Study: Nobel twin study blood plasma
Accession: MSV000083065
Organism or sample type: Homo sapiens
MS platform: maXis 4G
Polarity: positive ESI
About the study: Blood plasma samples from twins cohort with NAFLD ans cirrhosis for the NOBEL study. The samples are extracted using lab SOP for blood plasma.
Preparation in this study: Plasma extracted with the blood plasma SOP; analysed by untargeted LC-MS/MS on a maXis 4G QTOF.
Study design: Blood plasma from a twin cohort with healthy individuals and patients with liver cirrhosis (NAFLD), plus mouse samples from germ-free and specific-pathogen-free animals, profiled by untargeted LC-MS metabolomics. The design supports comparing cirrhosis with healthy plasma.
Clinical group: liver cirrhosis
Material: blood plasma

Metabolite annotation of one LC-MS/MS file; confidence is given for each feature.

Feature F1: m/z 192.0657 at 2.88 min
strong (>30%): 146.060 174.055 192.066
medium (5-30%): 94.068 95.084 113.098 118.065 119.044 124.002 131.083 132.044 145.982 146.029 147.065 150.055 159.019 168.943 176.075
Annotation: Ion formula C10H10NO3+; adduct and structure open. Confidence 1.00.
Annotated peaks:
- 118.065: C8H8N+
- 132.044: C8H6NO+
- 146.060: C9H8NO+
- 150.055: C8H8NO2+
- 174.055: C10H8NO2+
- 192.066: precursor

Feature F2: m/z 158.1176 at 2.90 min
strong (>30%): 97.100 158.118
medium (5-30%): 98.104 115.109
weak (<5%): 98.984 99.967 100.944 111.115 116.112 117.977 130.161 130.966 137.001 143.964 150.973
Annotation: Ion formula C8H16NO2+; adduct and structure open. May be an in-source fragment. Confidence 0.96.
Annotated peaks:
- 97.100: C7H13+
- 158.118: precursor

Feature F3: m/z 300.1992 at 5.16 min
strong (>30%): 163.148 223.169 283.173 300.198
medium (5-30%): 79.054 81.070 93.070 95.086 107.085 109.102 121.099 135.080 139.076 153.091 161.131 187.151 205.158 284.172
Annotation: Ion formula C16H30NO2S+; adduct and structure open. Confidence 0.92.
Annotated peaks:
- 79.054: C6H7+
- 81.070: C6H9+
- 93.070: C7H9+
- 107.085: C8H11+
- 135.080: C9H11O+
- 153.091: C9H13O2+
- 163.148: C12H19+
- 187.151: C11H23S+
- 205.158: C14H21O+
- 223.169: C14H23O2+
- 283.173: C16H27O2S+
- 300.198: precursor

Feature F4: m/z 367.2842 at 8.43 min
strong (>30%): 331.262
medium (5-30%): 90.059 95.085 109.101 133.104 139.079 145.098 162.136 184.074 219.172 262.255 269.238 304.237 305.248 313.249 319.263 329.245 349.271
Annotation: Ion formula C22H39O4+; adduct and structure open. Confidence 0.98.
Annotated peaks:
- 95.085: C7H11+
- 109.101: C8H13+
- 319.263: C21H35O2+
- 331.262: C22H35O2+

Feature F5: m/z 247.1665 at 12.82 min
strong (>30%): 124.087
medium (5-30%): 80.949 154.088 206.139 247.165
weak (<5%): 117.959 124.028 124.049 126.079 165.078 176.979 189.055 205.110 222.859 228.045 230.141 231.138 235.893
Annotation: Ion formula C12H19N6+; adduct and structure open. Confidence 0.95.
Annotated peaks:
- 124.087: C6H10N3+
- 206.139: C10H16N5+
- 247.165: precursor

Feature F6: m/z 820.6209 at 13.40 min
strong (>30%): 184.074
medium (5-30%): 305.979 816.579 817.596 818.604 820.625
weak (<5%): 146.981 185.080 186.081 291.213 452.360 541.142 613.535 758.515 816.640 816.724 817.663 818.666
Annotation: Likely formula C48H86NO7P ([M+H]+, ion C48H87NO7P+). Class: Glycerophospholipids. Confidence 0.98.
Annotated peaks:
- 184.074: C5H15NO4P+
- 820.625: precursor
